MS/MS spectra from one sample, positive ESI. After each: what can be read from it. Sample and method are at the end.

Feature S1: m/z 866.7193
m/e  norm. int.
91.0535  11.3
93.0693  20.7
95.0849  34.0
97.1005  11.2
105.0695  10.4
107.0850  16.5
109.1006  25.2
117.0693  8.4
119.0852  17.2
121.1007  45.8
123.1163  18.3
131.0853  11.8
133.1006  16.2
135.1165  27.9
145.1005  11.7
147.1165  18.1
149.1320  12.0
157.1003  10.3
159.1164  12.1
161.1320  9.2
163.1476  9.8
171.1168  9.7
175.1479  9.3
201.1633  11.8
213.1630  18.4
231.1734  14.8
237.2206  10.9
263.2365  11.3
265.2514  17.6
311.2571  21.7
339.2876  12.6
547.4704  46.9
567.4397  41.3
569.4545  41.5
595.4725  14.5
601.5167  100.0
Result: [M+NH4]+ of TG 52:7, C55H92O6 (rule-based lipid annotation). RT = 26.5 min.
Assigned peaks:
- 601.5167 = C39H69O4+
- 595.4725 = C39H63O4+
- 569.4545 = C37H61O4+
- 567.4397 = C37H59O4+
- 547.4704 = C35H63O4+
- 339.2876 = C21H39O3+
- 311.2571 = C19H35O3+
- 265.2514 = C18H33O+
- 263.2365 = C18H31O+
- 237.2206 = C16H29O+
- 231.1734 = C16H23O+
- 213.1630 = C16H21+
- 201.1633 = C15H21+
- 175.1479 = C13H19+
- 171.1168 = C13H15+
- 163.1476 = C12H19+
- 161.1320 = C12H17+
- 159.1164 = C12H15+
- 157.1003 = C12H13+
- 149.1320 = C11H17+
- 147.1165 = C11H15+
- 145.1005 = C11H13+
- 135.1165 = C10H15+
- 133.1006 = C10H13+
- 131.0853 = C10H11+
- 123.1163 = C9H15+
- 121.1007 = C9H13+
- 119.0852 = C9H11+
- 117.0693 = C9H9+
- 109.1006 = C8H13+
- 107.0850 = C8H11+
- 105.0695 = C8H9+
- 97.1005 = C7H13+
- 95.0849 = C7H11+
- 93.0693 = C7H9+
- 91.0535 = C7H7+

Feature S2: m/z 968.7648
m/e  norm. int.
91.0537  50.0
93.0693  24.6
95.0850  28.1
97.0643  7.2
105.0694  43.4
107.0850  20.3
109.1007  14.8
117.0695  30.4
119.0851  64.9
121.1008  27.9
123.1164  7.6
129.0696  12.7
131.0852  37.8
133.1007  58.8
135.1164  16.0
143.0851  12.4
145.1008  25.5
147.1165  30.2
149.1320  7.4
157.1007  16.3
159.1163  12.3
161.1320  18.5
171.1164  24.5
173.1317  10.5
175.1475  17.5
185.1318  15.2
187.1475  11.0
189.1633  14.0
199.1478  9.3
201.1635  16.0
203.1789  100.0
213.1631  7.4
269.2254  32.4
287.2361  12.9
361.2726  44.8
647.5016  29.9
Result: [M+NH4]+ of TG 60:12, C63H98O6 (rule-based lipid annotation). RT = 26.6 min.
Assigned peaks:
- 647.5016 = C43H67O4+
- 361.2726 = C23H37O3+
- 287.2361 = C20H31O+
- 269.2254 = C20H29+
- 213.1631 = C16H21+
- 203.1789 = C15H23+
- 201.1635 = C15H21+
- 199.1478 = C15H19+
- 189.1633 = C14H21+
- 187.1475 = C14H19+
- 185.1318 = C14H17+
- 175.1475 = C13H19+
- 173.1317 = C13H17+
- 171.1164 = C13H15+
- 161.1320 = C12H17+
- 159.1163 = C12H15+
- 157.1007 = C12H13+
- 149.1320 = C11H17+
- 147.1165 = C11H15+
- 145.1008 = C11H13+
- 143.0851 = C11H11+
- 135.1164 = C10H15+
- 133.1007 = C10H13+
- 131.0852 = C10H11+
- 129.0696 = C10H9+
- 123.1164 = C9H15+
- 121.1008 = C9H13+
- 119.0851 = C9H11+
- 117.0695 = C9H9+
- 109.1007 = C8H13+
- 107.0850 = C8H11+
- 105.0694 = C8H9+
- 97.0643 = C6H9O+
- 95.0850 = C7H11+
- 93.0693 = C7H9+
- 91.0537 = C7H7+

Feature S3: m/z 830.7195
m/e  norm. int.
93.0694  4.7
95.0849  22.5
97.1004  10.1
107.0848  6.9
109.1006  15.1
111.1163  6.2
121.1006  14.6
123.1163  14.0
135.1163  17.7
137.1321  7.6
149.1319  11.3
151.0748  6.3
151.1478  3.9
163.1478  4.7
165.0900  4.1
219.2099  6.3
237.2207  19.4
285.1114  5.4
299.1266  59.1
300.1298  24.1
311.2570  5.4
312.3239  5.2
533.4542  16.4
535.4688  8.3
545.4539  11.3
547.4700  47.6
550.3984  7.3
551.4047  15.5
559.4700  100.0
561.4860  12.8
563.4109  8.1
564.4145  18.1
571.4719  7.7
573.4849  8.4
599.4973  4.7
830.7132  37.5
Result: triacylglycerol; TG 49:4; C52H92O6; [M+NH4]+. RT = 26.7 min.
Assigned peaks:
- 830.7132 = C52H96NO6+ precursor
- 573.4849 = C37H65O4+
- 571.4719 = C37H63O4+
- 561.4860 = C36H65O4+
- 559.4700 = C36H63O4+
- 547.4700 = C35H63O4+
- 545.4539 = C35H61O4+
- 535.4688 = C34H63O4+
- 533.4542 = C34H61O4+
- 312.3239 = C20H42NO+
- 311.2570 = C19H35O3+
- 299.1266 = C18H19O4+
- 285.1114 = C17H17O4+
- 237.2207 = C16H29O+
- 219.2099 = C16H27+
- 165.0900 = C10H13O2+
- 163.1478 = C12H19+
- 151.0748 = C9H11O2+
- 149.1319 = C11H17+
- 137.1321 = C10H17+
- 135.1163 = C10H15+
- 123.1163 = C9H15+
- 121.1006 = C9H13+
- 111.1163 = C8H15+
- 109.1006 = C8H13+
- 107.0848 = C8H11+
- 97.1004 = C7H13+
- 95.0849 = C7H11+
- 93.0694 = C7H9+

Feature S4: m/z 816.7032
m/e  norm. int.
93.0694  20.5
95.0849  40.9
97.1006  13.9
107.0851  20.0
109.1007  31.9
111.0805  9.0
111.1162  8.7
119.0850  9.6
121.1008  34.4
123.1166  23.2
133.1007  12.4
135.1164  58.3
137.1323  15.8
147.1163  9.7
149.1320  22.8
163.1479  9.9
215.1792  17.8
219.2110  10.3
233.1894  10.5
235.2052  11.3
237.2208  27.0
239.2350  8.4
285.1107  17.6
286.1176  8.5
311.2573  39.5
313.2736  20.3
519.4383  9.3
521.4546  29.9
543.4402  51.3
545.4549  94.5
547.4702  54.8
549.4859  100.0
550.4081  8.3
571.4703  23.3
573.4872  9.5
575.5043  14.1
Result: Level 3: TG 48:4 | C51H90O6 | [M+NH4]+. RT = 26.7 min.
Assigned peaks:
- 573.4872 = C37H65O4+
- 571.4703 = C37H63O4+
- 550.4081 = C32H56NO6+
- 549.4859 = C35H65O4+
- 547.4702 = C35H63O4+
- 545.4549 = C35H61O4+
- 543.4402 = C35H59O4+
- 521.4546 = C33H61O4+
- 519.4383 = C33H59O4+
- 313.2736 = C19H37O3+
- 311.2573 = C19H35O3+
- 285.1107 = C17H17O4+
- 239.2350 = C16H31O+
- 237.2208 = C16H29O+
- 235.2052 = C16H27O+
- 233.1894 = C16H25O+
- 215.1792 = C16H23+
- 163.1479 = C12H19+
- 149.1320 = C11H17+
- 147.1163 = C11H15+
- 137.1323 = C10H17+
- 135.1164 = C10H15+
- 133.1007 = C10H13+
- 123.1166 = C9H15+
- 121.1008 = C9H13+
- 119.0850 = C9H11+
- 111.1162 = C8H15+
- 111.0805 = C7H11O+
- 109.1007 = C8H13+
- 107.0851 = C8H11+
- 97.1006 = C7H13+
- 95.0849 = C7H11+
- 93.0694 = C7H9+

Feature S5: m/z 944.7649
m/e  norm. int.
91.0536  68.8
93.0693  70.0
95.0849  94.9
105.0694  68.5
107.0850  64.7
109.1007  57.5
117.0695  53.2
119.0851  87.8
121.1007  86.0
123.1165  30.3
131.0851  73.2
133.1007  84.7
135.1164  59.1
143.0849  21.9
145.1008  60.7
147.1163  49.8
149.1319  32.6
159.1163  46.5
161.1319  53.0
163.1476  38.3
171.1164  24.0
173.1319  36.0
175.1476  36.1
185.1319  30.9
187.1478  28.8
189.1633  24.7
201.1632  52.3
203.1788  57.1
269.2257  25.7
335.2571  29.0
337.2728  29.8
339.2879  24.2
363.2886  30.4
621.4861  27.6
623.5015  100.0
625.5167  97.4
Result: Level 3: TG 58:10 | C61H98O6 | [M+NH4]+. Only the total of carbons and double bonds is known. RT = 26.7 min.
Assigned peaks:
- 625.5167 = C41H69O4+
- 623.5015 = C41H67O4+
- 621.4861 = C41H65O4+
- 363.2886 = C23H39O3+
- 339.2879 = C21H39O3+
- 337.2728 = C21H37O3+
- 335.2571 = C21H35O3+
- 269.2257 = C20H29+
- 203.1788 = C15H23+
- 201.1632 = C15H21+
- 189.1633 = C14H21+
- 187.1478 = C14H19+
- 185.1319 = C14H17+
- 175.1476 = C13H19+
- 173.1319 = C13H17+
- 171.1164 = C13H15+
- 163.1476 = C12H19+
- 161.1319 = C12H17+
- 159.1163 = C12H15+
- 149.1319 = C11H17+
- 147.1163 = C11H15+
- 145.1008 = C11H13+
- 143.0849 = C11H11+
- 135.1164 = C10H15+
- 133.1007 = C10H13+
- 131.0851 = C10H11+
- 123.1165 = C9H15+
- 121.1007 = C9H13+
- 119.0851 = C9H11+
- 117.0695 = C9H9+
- 109.1007 = C8H13+
- 107.0850 = C8H11+
- 105.0694 = C8H9+
- 95.0849 = C7H11+
- 93.0693 = C7H9+
- 91.0536 = C7H7+

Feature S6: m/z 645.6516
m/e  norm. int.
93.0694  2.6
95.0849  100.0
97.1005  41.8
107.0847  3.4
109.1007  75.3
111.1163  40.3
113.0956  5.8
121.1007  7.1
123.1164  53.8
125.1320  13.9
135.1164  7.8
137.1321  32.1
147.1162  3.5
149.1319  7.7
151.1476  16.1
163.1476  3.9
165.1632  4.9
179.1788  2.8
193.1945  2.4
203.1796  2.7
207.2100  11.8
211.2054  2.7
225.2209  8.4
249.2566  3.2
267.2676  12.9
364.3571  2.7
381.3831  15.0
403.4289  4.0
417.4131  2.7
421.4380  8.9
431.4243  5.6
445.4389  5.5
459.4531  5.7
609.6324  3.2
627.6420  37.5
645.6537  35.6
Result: The ion is C44H85O2+. RT = 26.7 min.
Assigned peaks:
- 645.6537 = C44H85O2+ precursor
- 627.6420 = C44H83O+ (H2O lost)
- 459.4531 = C32H59O+ (C12H26O lost)
- 445.4389 = C31H57O+
- 431.4243 = C30H55O+
- 421.4380 = C29H57O+
- 403.4289 = C29H55+
- 267.2676 = C18H35O+
- 225.2209 = C15H29O+
- 207.2100 = C15H27+
- 165.1632 = C12H21+
- 151.1476 = C11H19+
- 149.1319 = C11H17+
- 137.1321 = C10H17+
- 135.1164 = C10H15+
- 125.1320 = C9H17+
- 123.1164 = C9H15+
- 121.1007 = C9H13+
- 113.0956 = C7H13O+
- 111.1163 = C8H15+
- 109.1007 = C8H13+
- 97.1005 = C7H13+
- 95.0849 = C7H11+

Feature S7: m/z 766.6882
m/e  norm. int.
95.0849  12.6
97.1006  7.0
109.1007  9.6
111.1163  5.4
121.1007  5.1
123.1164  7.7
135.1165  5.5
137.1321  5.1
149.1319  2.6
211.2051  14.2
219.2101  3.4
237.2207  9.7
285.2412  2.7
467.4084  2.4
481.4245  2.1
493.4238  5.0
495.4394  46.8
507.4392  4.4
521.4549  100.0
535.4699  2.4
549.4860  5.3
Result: triacylglycerol; TG 44:1; C47H88O6; [M+NH4]+. RT = 26.8 min.
Assigned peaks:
- 549.4860 = C35H65O4+
- 521.4549 = C33H61O4+
- 507.4392 = C32H59O4+
- 495.4394 = C31H59O4+
- 493.4238 = C31H57O4+
- 237.2207 = C16H29O+
- 211.2051 = C14H27O+
- 137.1321 = C10H17+
- 135.1165 = C10H15+
- 123.1164 = C9H15+
- 121.1007 = C9H13+
- 111.1163 = C8H15+
- 109.1007 = C8H13+
- 97.1006 = C7H13+
- 95.0849 = C7H11+

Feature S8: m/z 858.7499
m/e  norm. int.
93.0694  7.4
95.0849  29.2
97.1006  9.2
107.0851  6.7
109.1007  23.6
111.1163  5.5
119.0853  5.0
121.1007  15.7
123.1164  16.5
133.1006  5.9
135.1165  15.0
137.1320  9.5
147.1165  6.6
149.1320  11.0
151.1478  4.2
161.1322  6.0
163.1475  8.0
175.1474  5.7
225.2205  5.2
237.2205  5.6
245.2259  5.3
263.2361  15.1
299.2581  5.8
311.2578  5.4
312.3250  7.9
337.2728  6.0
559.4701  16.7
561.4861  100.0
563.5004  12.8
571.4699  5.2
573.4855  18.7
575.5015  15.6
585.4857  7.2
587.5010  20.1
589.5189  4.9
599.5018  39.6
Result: [M+NH4]+ of TG 51:4, C54H96O6 (rule-based lipid annotation). RT = 27.3 min.
Assigned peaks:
- 599.5018 = C39H67O4+
- 589.5189 = C38H69O4+
- 587.5010 = C38H67O4+
- 585.4857 = C38H65O4+
- 575.5015 = C37H67O4+
- 573.4855 = C37H65O4+
- 571.4699 = C37H63O4+
- 563.5004 = C36H67O4+
- 561.4861 = C36H65O4+
- 559.4701 = C36H63O4+
- 337.2728 = C21H37O3+
- 312.3250 = C20H42NO+
- 311.2578 = C19H35O3+
- 299.2581 = C18H35O3+
- 263.2361 = C18H31O+
- 245.2259 = C18H29+
- 237.2205 = C16H29O+
- 225.2205 = C15H29O+
- 175.1474 = C13H19+
- 163.1475 = C12H19+
- 161.1322 = C12H17+
- 151.1478 = C11H19+
- 149.1320 = C11H17+
- 147.1165 = C11H15+
- 137.1320 = C10H17+
- 135.1165 = C10H15+
- 133.1006 = C10H13+
- 123.1164 = C9H15+
- 121.1007 = C9H13+
- 119.0853 = C9H11+
- 111.1163 = C8H15+
- 109.1007 = C8H13+
- 107.0851 = C8H11+
- 97.1006 = C7H13+
- 95.0849 = C7H11+
- 93.0694 = C7H9+

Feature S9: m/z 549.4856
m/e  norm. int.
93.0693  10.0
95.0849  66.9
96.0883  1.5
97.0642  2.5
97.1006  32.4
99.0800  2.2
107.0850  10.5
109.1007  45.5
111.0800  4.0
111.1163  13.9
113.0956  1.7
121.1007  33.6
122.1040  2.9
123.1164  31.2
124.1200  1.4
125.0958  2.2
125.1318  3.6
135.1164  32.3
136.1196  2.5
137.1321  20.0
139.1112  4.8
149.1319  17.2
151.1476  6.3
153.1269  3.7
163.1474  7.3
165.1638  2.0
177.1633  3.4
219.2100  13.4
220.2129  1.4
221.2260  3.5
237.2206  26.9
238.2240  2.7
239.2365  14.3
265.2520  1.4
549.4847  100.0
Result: The ion is C35H65O4+. Class: Glycerolipids. RT = 27.4 min.
Assigned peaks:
- 549.4847 = C35H65O4+ precursor
- 239.2365 = C16H31O+
- 237.2206 = C16H29O+
- 221.2260 = C16H29+
- 219.2100 = C16H27+
- 177.1633 = C13H21+
- 163.1474 = C12H19+
- 153.1269 = C10H17O+
- 151.1476 = C11H19+
- 149.1319 = C11H17+
- 139.1112 = C9H15O+
- 137.1321 = C10H17+
- 135.1164 = C10H15+
- 125.1318 = C9H17+
- 123.1164 = C9H15+
- 121.1007 = C9H13+
- 111.1163 = C8H15+
- 111.0800 = C7H11O+
- 109.1007 = C8H13+
- 107.0850 = C8H11+
- 97.1006 = C7H13+
- 95.0849 = C7H11+
- 93.0693 = C7H9+

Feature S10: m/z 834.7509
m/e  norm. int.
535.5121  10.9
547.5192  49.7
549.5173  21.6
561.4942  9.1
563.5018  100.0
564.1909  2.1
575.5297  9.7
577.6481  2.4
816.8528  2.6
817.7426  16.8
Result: Best ion formula, uncertain: C52H100NO6+. RT = 27.5 min.
Assigned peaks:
- 563.5018 = C36H67O4+

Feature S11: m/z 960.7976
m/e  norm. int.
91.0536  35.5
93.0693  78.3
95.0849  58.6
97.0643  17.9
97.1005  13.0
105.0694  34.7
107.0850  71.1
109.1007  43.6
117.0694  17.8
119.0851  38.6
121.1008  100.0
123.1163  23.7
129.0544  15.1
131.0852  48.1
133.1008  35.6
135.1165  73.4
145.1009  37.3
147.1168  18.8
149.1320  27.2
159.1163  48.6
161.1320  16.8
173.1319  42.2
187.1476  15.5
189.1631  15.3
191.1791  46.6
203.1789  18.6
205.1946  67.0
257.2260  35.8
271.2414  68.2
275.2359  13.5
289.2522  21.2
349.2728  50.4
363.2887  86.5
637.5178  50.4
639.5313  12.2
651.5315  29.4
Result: Level 3: TG 59:9 | C62H102O6 | [M+NH4]+. RT = 27.7 min.
Assigned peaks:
- 651.5315 = C43H71O4+
- 639.5313 = C42H71O4+
- 637.5178 = C42H69O4+
- 363.2887 = C23H39O3+
- 349.2728 = C22H37O3+
- 289.2522 = C20H33O+
- 275.2359 = C19H31O+
- 271.2414 = C20H31+
- 257.2260 = C19H29+
- 205.1946 = C15H25+
- 203.1789 = C15H23+
- 191.1791 = C14H23+
- 189.1631 = C14H21+
- 187.1476 = C14H19+
- 173.1319 = C13H17+
- 161.1320 = C12H17+
- 159.1163 = C12H15+
- 149.1320 = C11H17+
- 147.1168 = C11H15+
- 145.1009 = C11H13+
- 135.1165 = C10H15+
- 133.1008 = C10H13+
- 131.0852 = C10H11+
- 129.0544 = C6H9O3+
- 123.1163 = C9H15+
- 121.1008 = C9H13+
- 119.0851 = C9H11+
- 117.0694 = C9H9+
- 109.1007 = C8H13+
- 107.0850 = C8H11+
- 105.0694 = C8H9+
- 97.1005 = C7H13+
- 97.0643 = C6H9O+
- 95.0849 = C7H11+
- 93.0693 = C7H9+
- 91.0536 = C7H7+

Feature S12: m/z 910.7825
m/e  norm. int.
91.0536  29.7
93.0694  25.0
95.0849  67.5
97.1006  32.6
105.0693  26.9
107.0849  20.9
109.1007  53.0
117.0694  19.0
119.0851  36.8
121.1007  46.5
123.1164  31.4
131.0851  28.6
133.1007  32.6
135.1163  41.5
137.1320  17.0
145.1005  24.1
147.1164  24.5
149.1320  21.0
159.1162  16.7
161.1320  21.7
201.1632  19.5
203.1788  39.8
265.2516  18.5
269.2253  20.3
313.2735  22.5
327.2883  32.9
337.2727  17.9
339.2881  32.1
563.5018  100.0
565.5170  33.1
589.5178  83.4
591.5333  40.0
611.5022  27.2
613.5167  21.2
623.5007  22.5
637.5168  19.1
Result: Lipid: TG 55:6 (C58H100O6, [M+NH4]+). RT = 27.7 min.
Assigned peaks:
- 637.5168 = C42H69O4+
- 623.5007 = C41H67O4+
- 613.5167 = C40H69O4+
- 611.5022 = C40H67O4+
- 591.5333 = C38H71O4+
- 589.5178 = C38H69O4+
- 565.5170 = C36H69O4+
- 563.5018 = C36H67O4+
- 339.2881 = C21H39O3+
- 337.2727 = C21H37O3+
- 327.2883 = C20H39O3+
- 313.2735 = C19H37O3+
- 269.2253 = C20H29+
- 265.2516 = C18H33O+
- 203.1788 = C15H23+
- 201.1632 = C15H21+
- 161.1320 = C12H17+
- 159.1162 = C12H15+
- 149.1320 = C11H17+
- 147.1164 = C11H15+
- 145.1005 = C11H13+
- 137.1320 = C10H17+
- 135.1163 = C10H15+
- 133.1007 = C10H13+
- 131.0851 = C10H11+
- 123.1164 = C9H15+
- 121.1007 = C9H13+
- 119.0851 = C9H11+
- 117.0694 = C9H9+
- 109.1007 = C8H13+
- 107.0849 = C8H11+
- 105.0693 = C8H9+
- 97.1006 = C7H13+
- 95.0849 = C7H11+
- 93.0694 = C7H9+
- 91.0536 = C7H7+

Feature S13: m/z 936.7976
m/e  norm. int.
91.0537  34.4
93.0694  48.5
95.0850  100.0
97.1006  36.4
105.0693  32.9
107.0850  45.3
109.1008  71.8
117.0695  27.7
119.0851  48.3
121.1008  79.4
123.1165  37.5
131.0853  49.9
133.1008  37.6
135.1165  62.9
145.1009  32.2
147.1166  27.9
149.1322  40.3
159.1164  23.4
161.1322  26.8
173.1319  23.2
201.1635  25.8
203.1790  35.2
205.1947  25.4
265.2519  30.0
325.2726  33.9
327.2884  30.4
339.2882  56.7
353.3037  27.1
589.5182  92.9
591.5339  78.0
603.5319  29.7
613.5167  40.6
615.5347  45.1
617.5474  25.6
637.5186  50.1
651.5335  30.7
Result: The ion is C60H106NO6+. Class: Glycerolipids. RT = 27.8 min.
Assigned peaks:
- 651.5335 = C43H71O4+
- 637.5186 = C42H69O4+
- 617.5474 = C40H73O4+
- 613.5167 = C40H69O4+
- 603.5319 = C39H71O4+
- 591.5339 = C38H71O4+
- 589.5182 = C38H69O4+
- 353.3037 = C22H41O3+
- 339.2882 = C21H39O3+
- 327.2884 = C20H39O3+
- 325.2726 = C20H37O3+
- 265.2519 = C18H33O+
- 205.1947 = C15H25+
- 203.1790 = C15H23+
- 201.1635 = C15H21+
- 173.1319 = C13H17+
- 161.1322 = C12H17+
- 159.1164 = C12H15+
- 149.1322 = C11H17+
- 147.1166 = C11H15+
- 145.1009 = C11H13+
- 135.1165 = C10H15+
- 133.1008 = C10H13+
- 131.0853 = C10H11+
- 123.1165 = C9H15+
- 121.1008 = C9H13+
- 119.0851 = C9H11+
- 117.0695 = C9H9+
- 109.1008 = C8H13+
- 107.0850 = C8H11+
- 105.0693 = C8H9+
- 97.1006 = C7H13+
- 95.0850 = C7H11+
- 93.0694 = C7H9+
- 91.0537 = C7H7+

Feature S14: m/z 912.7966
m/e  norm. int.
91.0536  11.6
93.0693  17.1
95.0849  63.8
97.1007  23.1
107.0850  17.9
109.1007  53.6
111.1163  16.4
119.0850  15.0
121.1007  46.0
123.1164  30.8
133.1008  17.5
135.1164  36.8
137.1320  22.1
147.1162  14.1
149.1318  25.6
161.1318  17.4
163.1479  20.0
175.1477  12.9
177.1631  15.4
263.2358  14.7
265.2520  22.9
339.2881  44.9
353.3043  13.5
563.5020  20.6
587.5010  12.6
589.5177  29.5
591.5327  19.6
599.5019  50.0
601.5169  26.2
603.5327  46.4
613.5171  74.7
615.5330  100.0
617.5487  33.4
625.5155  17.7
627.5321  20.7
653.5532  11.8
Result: Level 3: TG 55:5 | C58H102O6 | [M+NH4]+. Only the total of carbons and double bonds is known. RT = 27.8 min.
Assigned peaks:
- 627.5321 = C41H71O4+
- 625.5155 = C41H69O4+
- 617.5487 = C40H73O4+
- 615.5330 = C40H71O4+
- 613.5171 = C40H69O4+
- 603.5327 = C39H71O4+
- 601.5169 = C39H69O4+
- 599.5019 = C39H67O4+
- 591.5327 = C38H71O4+
- 589.5177 = C38H69O4+
- 587.5010 = C38H67O4+
- 563.5020 = C36H67O4+
- 353.3043 = C22H41O3+
- 339.2881 = C21H39O3+
- 265.2520 = C18H33O+
- 263.2358 = C18H31O+
- 177.1631 = C13H21+
- 175.1477 = C13H19+
- 163.1479 = C12H19+
- 161.1318 = C12H17+
- 149.1318 = C11H17+
- 147.1162 = C11H15+
- 137.1320 = C10H17+
- 135.1164 = C10H15+
- 133.1008 = C10H13+
- 123.1164 = C9H15+
- 121.1007 = C9H13+
- 119.0850 = C9H11+
- 111.1163 = C8H15+
- 109.1007 = C8H13+
- 107.0850 = C8H11+
- 97.1007 = C7H13+
- 95.0849 = C7H11+
- 93.0693 = C7H9+
- 91.0536 = C7H7+

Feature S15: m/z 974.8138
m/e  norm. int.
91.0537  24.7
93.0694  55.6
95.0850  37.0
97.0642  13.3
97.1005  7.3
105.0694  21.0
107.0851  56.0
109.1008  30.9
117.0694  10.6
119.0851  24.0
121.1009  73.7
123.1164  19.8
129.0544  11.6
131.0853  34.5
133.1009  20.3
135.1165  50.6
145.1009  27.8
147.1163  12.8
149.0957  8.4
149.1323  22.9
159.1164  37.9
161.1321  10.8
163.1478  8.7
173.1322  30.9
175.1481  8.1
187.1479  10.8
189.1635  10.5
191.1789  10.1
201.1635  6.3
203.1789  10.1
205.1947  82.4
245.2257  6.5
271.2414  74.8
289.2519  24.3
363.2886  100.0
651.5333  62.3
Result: Lipid: TG 60:9 (C63H104O6, [M+NH4]+). Only the total of carbons and double bonds is known. RT = 27.9 min.
Assigned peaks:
- 651.5333 = C43H71O4+
- 363.2886 = C23H39O3+
- 289.2519 = C20H33O+
- 271.2414 = C20H31+
- 245.2257 = C18H29+
- 205.1947 = C15H25+
- 203.1789 = C15H23+
- 201.1635 = C15H21+
- 191.1789 = C14H23+
- 189.1635 = C14H21+
- 187.1479 = C14H19+
- 175.1481 = C13H19+
- 173.1322 = C13H17+
- 163.1478 = C12H19+
- 161.1321 = C12H17+
- 159.1164 = C12H15+
- 149.1323 = C11H17+
- 149.0957 = C10H13O+
- 147.1163 = C11H15+
- 145.1009 = C11H13+
- 135.1165 = C10H15+
- 133.1009 = C10H13+
- 131.0853 = C10H11+
- 129.0544 = C6H9O3+
- 123.1164 = C9H15+
- 121.1009 = C9H13+
- 119.0851 = C9H11+
- 117.0694 = C9H9+
- 109.1008 = C8H13+
- 107.0851 = C8H11+
- 105.0694 = C8H9+
- 97.1005 = C7H13+
- 97.0642 = C6H9O+
- 95.0850 = C7H11+
- 93.0694 = C7H9+
- 91.0537 = C7H7+

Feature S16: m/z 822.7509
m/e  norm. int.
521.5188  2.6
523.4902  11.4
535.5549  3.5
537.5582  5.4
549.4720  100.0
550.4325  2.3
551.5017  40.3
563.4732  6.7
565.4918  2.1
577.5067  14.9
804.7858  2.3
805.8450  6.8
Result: The ion is C51H100NO6+. Class: Glycerolipids. RT = 28.0 min.
Assigned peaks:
- 577.5067 = C36H67NO4+•
- 551.5017 = C35H67O4+
- 549.4720 = C34H63NO4+•
- 537.5582 = C36H73O2+

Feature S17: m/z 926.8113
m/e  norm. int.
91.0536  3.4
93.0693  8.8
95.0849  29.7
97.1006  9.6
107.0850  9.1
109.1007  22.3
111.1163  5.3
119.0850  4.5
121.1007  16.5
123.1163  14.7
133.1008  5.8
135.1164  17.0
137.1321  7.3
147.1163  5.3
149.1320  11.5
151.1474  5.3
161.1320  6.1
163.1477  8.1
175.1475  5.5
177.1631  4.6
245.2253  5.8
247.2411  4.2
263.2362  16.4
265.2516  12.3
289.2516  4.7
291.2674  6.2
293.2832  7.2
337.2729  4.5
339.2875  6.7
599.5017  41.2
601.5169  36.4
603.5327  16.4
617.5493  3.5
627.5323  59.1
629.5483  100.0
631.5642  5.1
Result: [M+NH4]+ of TG 56:5, C59H104O6 (rule-based lipid annotation). RT = 28.0 min.
Assigned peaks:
- 631.5642 = C41H75O4+
- 629.5483 = C41H73O4+
- 627.5323 = C41H71O4+
- 603.5327 = C39H71O4+
- 601.5169 = C39H69O4+
- 599.5017 = C39H67O4+
- 339.2875 = C21H39O3+
- 337.2729 = C21H37O3+
- 293.2832 = C20H37O+
- 291.2674 = C20H35O+
- 289.2516 = C20H33O+
- 265.2516 = C18H33O+
- 263.2362 = C18H31O+
- 247.2411 = C18H31+
- 245.2253 = C18H29+
- 177.1631 = C13H21+
- 175.1475 = C13H19+
- 163.1477 = C12H19+
- 161.1320 = C12H17+
- 151.1474 = C11H19+
- 149.1320 = C11H17+
- 147.1163 = C11H15+
- 137.1321 = C10H17+
- 135.1164 = C10H15+
- 133.1008 = C10H13+
- 123.1163 = C9H15+
- 121.1007 = C9H13+
- 119.0850 = C9H11+
- 111.1163 = C8H15+
- 109.1007 = C8H13+
- 107.0850 = C8H11+
- 97.1006 = C7H13+
- 95.0849 = C7H11+
- 93.0693 = C7H9+

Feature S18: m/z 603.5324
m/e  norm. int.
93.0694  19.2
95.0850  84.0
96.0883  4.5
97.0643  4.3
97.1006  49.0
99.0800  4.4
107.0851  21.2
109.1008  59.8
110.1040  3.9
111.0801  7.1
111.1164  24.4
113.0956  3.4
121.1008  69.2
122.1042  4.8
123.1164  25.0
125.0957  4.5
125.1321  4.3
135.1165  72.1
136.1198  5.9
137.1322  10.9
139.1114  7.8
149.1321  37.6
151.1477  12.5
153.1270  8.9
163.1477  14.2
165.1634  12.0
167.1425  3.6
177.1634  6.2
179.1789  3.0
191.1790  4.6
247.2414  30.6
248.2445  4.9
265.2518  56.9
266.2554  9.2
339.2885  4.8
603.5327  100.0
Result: The ion is C39H71O4+. Class: Glycerolipids. RT = 28.4 min.
Assigned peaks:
- 603.5327 = C39H71O4+ precursor
- 339.2885 = C21H39O3+
- 265.2518 = C18H33O+
- 247.2414 = C18H31+
- 191.1790 = C14H23+
- 177.1634 = C13H21+
- 167.1425 = C11H19O+
- 165.1634 = C12H21+
- 163.1477 = C12H19+
- 153.1270 = C10H17O+
- 151.1477 = C11H19+
- 149.1321 = C11H17+
- 139.1114 = C9H15O+
- 137.1322 = C10H17+
- 135.1165 = C10H15+
- 125.1321 = C9H17+
- 125.0957 = C8H13O+
- 123.1164 = C9H15+
- 121.1008 = C9H13+
- 113.0956 = C7H13O+
- 111.1164 = C8H15+
- 111.0801 = C7H11O+
- 109.1008 = C8H13+
- 107.0851 = C8H11+
- 99.0800 = C6H11O+
- 97.1006 = C7H13+
- 97.0643 = C6H9O+
- 95.0850 = C7H11+
- 93.0694 = C7H9+

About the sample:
Source given for the study: soil microbial community
MS platform: LTQ Orbitrap Velos Pro
This injection: treatment: rewetting with water to 19% gravimetric water; time: 90 min after wet-up; material: arid grassland soil; method: LC-MS/MS positive mode, reversed-phase lipidomics
Title: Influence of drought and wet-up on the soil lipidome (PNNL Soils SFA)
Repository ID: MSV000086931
